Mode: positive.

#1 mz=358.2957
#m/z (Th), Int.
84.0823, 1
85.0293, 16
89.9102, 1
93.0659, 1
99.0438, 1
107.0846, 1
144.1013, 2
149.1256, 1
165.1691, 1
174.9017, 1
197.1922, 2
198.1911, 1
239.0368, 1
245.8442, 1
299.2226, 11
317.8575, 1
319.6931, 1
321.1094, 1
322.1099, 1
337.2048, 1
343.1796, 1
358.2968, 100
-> acylcarnitine; CAR 13:0; C20H39NO4; [M+H]+. Branching and the place of the chain on the backbone are not determined. tR 7.4 min.
Fragment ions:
m/z 84.0823 C5H10N+
m/z 85.0293 C4H5O2+
m/z 99.0438 C5H7O2+
m/z 144.1013 C7H14NO2+
m/z 197.1922 C13H25O+ (C7H15NO3 lost)
m/z 299.2226 C17H31O4+ (C3H9N lost)
m/z 358.2968 C20H40NO4+ (precursor)

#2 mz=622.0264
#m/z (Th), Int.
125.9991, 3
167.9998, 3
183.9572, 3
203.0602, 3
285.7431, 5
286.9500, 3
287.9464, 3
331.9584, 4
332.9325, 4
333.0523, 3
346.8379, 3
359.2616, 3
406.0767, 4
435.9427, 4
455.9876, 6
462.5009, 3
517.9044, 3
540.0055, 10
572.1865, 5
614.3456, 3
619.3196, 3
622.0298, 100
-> No annotation. tR 7.4 min.

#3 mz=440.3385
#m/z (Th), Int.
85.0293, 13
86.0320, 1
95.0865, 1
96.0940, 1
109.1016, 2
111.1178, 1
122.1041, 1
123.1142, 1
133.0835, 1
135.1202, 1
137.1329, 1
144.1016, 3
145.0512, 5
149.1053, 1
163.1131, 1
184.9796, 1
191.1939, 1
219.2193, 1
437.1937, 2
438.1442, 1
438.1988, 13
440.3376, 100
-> CAR 18:2;O, C25H45NO5, [M+H]+; acylcarnitine by its class-specific fragments. Only the carbons, unsaturation and extra oxygens of the chain are known. tR 7.5 min.
Fragment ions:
m/z 85.0293 C4H5O2+
m/z 95.0865 C7H11+
m/z 109.1016 C8H13+
m/z 111.1178 C8H15+
m/z 137.1329 C10H17+
m/z 144.1016 C7H14NO2+
m/z 145.0512 C6H9O4+
m/z 163.1131 C11H15O+
m/z 440.3376 C25H46NO5+ (precursor)

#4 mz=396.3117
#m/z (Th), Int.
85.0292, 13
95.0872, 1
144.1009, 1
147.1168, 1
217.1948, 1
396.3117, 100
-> Ion formula C23H42NO4+; adduct and structure open. Class: Fatty Acyls. Estimated probability 1.00. tR 7.6 min.
Fragment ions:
m/z 85.0292 C4H5O2+
m/z 95.0872 C7H11+
m/z 147.1168 C11H15+
m/z 217.1948 C16H25+ (C7H17NO4 lost)
m/z 396.3117 C23H42NO4+ (precursor)

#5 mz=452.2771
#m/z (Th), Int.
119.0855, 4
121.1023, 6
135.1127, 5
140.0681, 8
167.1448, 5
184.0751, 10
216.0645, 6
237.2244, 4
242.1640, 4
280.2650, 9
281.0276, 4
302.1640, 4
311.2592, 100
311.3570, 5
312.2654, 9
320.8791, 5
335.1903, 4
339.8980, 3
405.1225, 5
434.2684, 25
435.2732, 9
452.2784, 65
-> Ion formula C21H43NO7P+; adduct and structure open. Class: Glycerophospholipids. Estimated probability 0.91. tR 7.6 min.
Fragment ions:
m/z 119.0855 C9H11+
m/z 121.1023 C9H13+
m/z 167.1448 C11H19O+
m/z 216.0645 C5H15NO6P+
m/z 237.2244 C16H29O+
m/z 280.2650 C18H34NO+ (C3H9O6P lost)
m/z 311.2592 C19H35O3+ (C2H8NO4P lost)
m/z 434.2684 C21H41NO6P+ (H2O lost)
m/z 452.2784 C21H43NO7P+ (precursor)

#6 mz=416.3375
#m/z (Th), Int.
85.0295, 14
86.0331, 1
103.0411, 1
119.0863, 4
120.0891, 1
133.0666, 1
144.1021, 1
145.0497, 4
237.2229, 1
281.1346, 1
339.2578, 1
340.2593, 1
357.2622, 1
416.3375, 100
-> acylcarnitine; CAR 16:0;O; C23H45NO5; [M+H]+. The places of the oxygens and of any double bond are not determined. tR 7.7 min.
Fragment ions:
m/z 85.0295 C4H5O2+
m/z 119.0863 C9H11+
m/z 133.0666 C9H9O+
m/z 144.1021 C7H14NO2+
m/z 145.0497 C6H9O4+
m/z 237.2229 C16H29O+ (C7H17NO4 lost)
m/z 416.3375 C23H46NO5+ (precursor)

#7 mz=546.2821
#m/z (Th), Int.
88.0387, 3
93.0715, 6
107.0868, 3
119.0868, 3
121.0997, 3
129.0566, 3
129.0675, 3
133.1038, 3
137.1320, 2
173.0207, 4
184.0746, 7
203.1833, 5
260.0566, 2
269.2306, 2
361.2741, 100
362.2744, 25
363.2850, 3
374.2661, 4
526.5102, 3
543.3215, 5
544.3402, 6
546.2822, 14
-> Ion formula C26H45NO9P+; adduct and structure open. Class: Glycerophospholipids. Estimated probability 0.99. tR 7.8 min.
Fragment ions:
m/z 93.0715 C7H9+
m/z 184.0746 C5H15NO4P+
m/z 361.2741 C23H37O3+ (C3H8NO6P lost)
m/z 546.2822 C26H45NO9P+ (precursor)

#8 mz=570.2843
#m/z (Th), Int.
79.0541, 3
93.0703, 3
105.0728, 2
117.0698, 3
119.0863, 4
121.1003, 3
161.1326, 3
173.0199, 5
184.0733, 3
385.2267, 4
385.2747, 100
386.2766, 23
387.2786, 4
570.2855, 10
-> Ion formula C28H45NO9P+; adduct and structure open. Class: Glycerophospholipids. Estimated probability 1.00. tR 7.8 min.

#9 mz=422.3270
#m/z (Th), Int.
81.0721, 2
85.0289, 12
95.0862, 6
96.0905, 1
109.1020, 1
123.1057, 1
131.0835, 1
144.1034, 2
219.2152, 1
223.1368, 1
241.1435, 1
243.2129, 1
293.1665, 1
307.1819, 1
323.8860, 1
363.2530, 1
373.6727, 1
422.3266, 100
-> acylcarnitine; CAR 18:3; C25H43NO4; [M+H]+. Double-bond position and branching are not determined. tR 7.9 min.
Fragment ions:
m/z 85.0289 C4H5O2+
m/z 95.0862 C7H11+
m/z 109.1020 C8H13+
m/z 144.1034 C7H14NO2+
m/z 241.1435 C13H21O4+ (C12H23N lost)
m/z 243.2129 C18H27+ (C7H17NO4 lost)
m/z 363.2530 C22H35O4+ (C3H9N lost)
m/z 422.3266 C25H44NO4+ (precursor)

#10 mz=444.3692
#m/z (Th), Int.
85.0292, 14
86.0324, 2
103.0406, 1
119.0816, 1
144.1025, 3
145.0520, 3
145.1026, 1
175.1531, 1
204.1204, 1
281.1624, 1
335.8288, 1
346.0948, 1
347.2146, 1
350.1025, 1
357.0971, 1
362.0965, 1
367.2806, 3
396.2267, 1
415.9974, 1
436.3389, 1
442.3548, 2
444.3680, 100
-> Lipid: CAR 18:0;O (C25H49NO5, [M+H]+). The places of the oxygens and of any double bond are not determined. tR 8.5 min.
Fragment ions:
m/z 85.0292 C4H5O2+
m/z 103.0406 C4H7O3+
m/z 144.1025 C7H14NO2+
m/z 145.1026 C11H13+
m/z 444.3680 C25H50NO5+ (precursor)

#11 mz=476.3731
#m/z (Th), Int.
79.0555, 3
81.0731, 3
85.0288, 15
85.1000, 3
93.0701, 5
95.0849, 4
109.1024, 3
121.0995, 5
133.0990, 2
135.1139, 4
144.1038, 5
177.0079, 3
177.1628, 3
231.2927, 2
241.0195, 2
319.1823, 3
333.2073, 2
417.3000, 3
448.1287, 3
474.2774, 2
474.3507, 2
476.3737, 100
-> [M+H]+ of CAR 22:4, C29H49NO4 (rule-based lipid annotation). tR 8.9 min.
Fragment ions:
m/z 79.0555 C6H7+
m/z 85.0288 C4H5O2+
m/z 93.0701 C7H9+
m/z 95.0849 C7H11+
m/z 109.1024 C8H13+
m/z 144.1038 C7H14NO2+
m/z 333.2073 C20H29O4+ (C9H21N lost)
m/z 417.3000 C26H41O4+ (C3H9N lost)
m/z 476.3737 C29H50NO4+ (precursor)

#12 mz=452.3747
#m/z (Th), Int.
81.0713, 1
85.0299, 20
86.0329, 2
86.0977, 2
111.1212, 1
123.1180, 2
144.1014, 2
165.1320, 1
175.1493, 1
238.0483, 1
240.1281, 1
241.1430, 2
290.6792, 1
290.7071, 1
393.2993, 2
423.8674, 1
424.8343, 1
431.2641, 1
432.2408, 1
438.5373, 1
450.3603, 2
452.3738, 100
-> [M+H]+ of CAR 20:2, C27H49NO4 (rule-based lipid annotation). tR 9.0 min.
Fragment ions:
m/z 81.0713 C6H9+
m/z 85.0299 C4H5O2+
m/z 86.0977 C5H12N+
m/z 123.1180 C9H15+
m/z 144.1014 C7H14NO2+
m/z 175.1493 C13H19+
m/z 241.1430 C13H21O4+
m/z 393.2993 C24H41O4+ (C3H9N lost)
m/z 452.3738 C27H50NO4+ (precursor)

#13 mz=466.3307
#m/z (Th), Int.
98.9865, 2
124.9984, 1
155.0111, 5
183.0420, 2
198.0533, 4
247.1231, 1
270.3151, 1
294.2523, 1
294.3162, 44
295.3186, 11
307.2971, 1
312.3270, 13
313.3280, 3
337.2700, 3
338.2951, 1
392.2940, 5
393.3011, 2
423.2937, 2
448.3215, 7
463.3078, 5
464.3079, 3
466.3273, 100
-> Ion C23H49NO6P+, likely [M+H]+ of C23H48NO6P; structure open. Class: Glycerophospholipids. Estimated probability 0.93. tR 9.2 min.
Fragment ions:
m/z 155.0111 C3H8O5P+
m/z 198.0533 C5H13NO5P+
m/z 294.3162 C20H40N+ (C3H9O6P lost)
m/z 312.3270 C20H42NO+ (C3H7O5P lost)
m/z 392.2940 C20H43NO4P+ (C3H6O2 lost)
m/z 448.3215 C23H47NO5P+ (H2O lost)
m/z 466.3273 C23H49NO6P+ (precursor)
Ranked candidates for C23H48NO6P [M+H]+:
CCCCCCCCC=CCCCCCCCCNCCOP(=O)(O)OCC(O)CO (in silico) 0.09
something else 0.91

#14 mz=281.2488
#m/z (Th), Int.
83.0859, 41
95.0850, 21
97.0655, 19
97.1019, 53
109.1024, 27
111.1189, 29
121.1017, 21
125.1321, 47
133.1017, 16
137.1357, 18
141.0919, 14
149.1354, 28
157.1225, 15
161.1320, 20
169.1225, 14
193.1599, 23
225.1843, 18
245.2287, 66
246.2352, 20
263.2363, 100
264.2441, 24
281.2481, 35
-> Ion formula C18H33O2+; adduct and structure open. Class: Fatty Acyls. Estimated probability 1.00. tR 10.2 min.
Fragment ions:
m/z 83.0859 C6H11+ (C12H22O2 lost)
m/z 95.0850 C7H11+ (C11H22O2 lost)
m/z 97.0655 C6H9O+ (C12H24O lost)
m/z 97.1019 C7H13+ (C11H20O2 lost)
m/z 109.1024 C8H13+ (C10H20O2 lost)
m/z 121.1017 C9H13+ (C9H20O2 lost)
m/z 125.1321 C9H17+ (C9H16O2 lost)
m/z 133.1017 C10H13+ (C8H20O2 lost)
m/z 141.0919 C8H13O2+ (C10H20 lost)
m/z 157.1225 C9H17O2+ (C9H16 lost)
m/z 169.1225 C10H17O2+ (C8H16 lost)
m/z 193.1599 C13H21O+ (C5H12O lost)
m/z 225.1843 C14H25O2+ (C4H8 lost)
m/z 245.2287 C18H29+ (2 H2O lost)
m/z 263.2363 C18H31O+ (H2O lost)
m/z 281.2481 C18H33O2+ (precursor)

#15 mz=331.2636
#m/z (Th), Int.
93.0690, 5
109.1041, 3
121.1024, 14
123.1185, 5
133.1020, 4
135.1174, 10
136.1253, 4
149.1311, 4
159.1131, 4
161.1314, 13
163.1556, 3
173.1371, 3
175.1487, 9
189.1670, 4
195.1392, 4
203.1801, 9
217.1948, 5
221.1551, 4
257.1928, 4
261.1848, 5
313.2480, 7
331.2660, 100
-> Ion formula C22H35O2+; adduct and structure open. Estimated probability 1.00. tR 10.3 min.
Fragment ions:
m/z 93.0690 C7H9+
m/z 121.1024 C9H13+
m/z 123.1185 C9H15+
m/z 133.1020 C10H13+ (C12H22O2 lost)
m/z 135.1174 C10H15+ (C12H20O2 lost)
m/z 175.1487 C13H19+ (C9H16O2 lost)
m/z 195.1392 C12H19O2+ (C10H16 lost)
m/z 203.1801 C15H23+ (C7H12O2 lost)
m/z 217.1948 C16H25+ (C6H10O2 lost)
m/z 221.1551 C14H21O2+ (C8H14 lost)
m/z 257.1928 C18H25O+ (C4H10O lost)
m/z 261.1848 C17H25O2+ (C5H10 lost)
m/z 331.2660 C22H35O2+ (precursor)

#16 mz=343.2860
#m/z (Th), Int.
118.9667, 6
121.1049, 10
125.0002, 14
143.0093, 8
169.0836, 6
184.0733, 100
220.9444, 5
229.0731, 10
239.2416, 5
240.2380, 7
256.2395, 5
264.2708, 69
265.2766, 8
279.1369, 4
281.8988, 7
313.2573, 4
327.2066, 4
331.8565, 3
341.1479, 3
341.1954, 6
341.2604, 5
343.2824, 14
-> Unknown. tR 10.3 min.

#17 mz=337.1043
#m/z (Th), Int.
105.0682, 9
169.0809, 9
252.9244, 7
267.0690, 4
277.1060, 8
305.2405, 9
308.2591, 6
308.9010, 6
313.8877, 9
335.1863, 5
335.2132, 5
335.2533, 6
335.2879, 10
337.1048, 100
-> Unassigned. tR 10.6 min.

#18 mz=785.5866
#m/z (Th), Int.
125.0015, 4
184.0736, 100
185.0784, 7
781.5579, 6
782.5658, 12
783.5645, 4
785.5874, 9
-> Unknown. tR 10.8 min.

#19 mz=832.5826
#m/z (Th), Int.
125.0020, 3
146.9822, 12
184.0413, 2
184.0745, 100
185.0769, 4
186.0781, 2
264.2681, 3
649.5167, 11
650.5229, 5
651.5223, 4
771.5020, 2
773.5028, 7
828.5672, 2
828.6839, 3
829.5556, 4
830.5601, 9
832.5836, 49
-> Ion C48H83NO8P+, likely [M+H]+ of C48H82NO8P; structure open. Class: Glycerophospholipids. Estimated probability 0.93. tR 11.5 min.
Fragment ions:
m/z 184.0745 C5H15NO4P+
m/z 832.5836 C48H83NO8P+ (precursor)

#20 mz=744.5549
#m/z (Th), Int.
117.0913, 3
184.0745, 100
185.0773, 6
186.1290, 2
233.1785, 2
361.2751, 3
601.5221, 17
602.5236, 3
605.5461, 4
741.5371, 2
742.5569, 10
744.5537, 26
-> Ion formula C41H79NO8P+; adduct and structure open. Class: Glycerophospholipids. Estimated probability 0.99. tR 11.9 min.
Fragment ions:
m/z 184.0745 C5H15NO4P+
m/z 601.5221 C39H69O4+ (C2H10NO4P lost)
m/z 744.5537 C41H79NO8P+ (precursor)

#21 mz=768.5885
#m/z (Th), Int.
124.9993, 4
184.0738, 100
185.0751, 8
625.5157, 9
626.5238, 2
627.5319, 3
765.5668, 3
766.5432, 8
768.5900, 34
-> Level 3: PC O-36:4 | C44H82NO7P | [M+H]+. Sum composition; the individual chains are not resolved. tR 11.9 min.
Fragment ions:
m/z 184.0738 C5H15NO4P+
m/z 768.5900 C44H83NO7P+ (precursor)

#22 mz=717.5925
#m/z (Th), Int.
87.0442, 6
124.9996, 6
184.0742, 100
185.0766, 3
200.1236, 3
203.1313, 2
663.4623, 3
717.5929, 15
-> sphingomyelin; SM 35:1;O2; C40H81N2O6P; [M+H]+. tR 12.1 min.
Fragment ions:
m/z 87.0442 C4H7O2+
m/z 184.0742 C5H15NO4P+
m/z 717.5929 C40H82N2O6P+ (precursor)

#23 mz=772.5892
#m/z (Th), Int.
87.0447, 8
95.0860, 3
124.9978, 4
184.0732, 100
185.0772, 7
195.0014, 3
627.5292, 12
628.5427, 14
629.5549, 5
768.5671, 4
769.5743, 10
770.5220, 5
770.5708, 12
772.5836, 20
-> Ion formula C43H83NO8P+; adduct and structure open. Class: Glycerophospholipids. Estimated probability 1.00. tR 12.5 min.
Fragment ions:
m/z 87.0447 C4H7O2+
m/z 184.0732 C5H15NO4P+
m/z 628.5427 C37H75NO4P+ (C6H8O4 lost)
m/z 629.5549 C41H73O4+ (C2H10NO4P lost)
m/z 772.5836 C43H83NO8P+ (precursor)

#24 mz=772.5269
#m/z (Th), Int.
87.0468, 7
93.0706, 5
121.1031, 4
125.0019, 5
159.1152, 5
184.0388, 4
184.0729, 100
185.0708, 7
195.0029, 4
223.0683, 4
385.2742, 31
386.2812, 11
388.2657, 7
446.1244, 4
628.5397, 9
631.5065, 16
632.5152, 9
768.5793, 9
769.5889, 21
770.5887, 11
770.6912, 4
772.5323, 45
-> Ion formula C45H75NO7P+; adduct and structure open. Class: Glycerophospholipids. Estimated probability 0.93. tR 12.8 min.
Fragment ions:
m/z 93.0706 C7H9+
m/z 121.1031 C9H13+
m/z 184.0729 C5H15NO4P+
m/z 386.2812 C21H41NO3P+
m/z 632.5152 C39H71NO3P+ (C6H4O4 lost)
m/z 772.5323 C45H75NO7P+ (precursor)

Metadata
Organism: Mus musculus
Acquired on: Bruker impact HD (Q-TOF)
Run details: time: embryonic day 17.5; material: placenta
Project: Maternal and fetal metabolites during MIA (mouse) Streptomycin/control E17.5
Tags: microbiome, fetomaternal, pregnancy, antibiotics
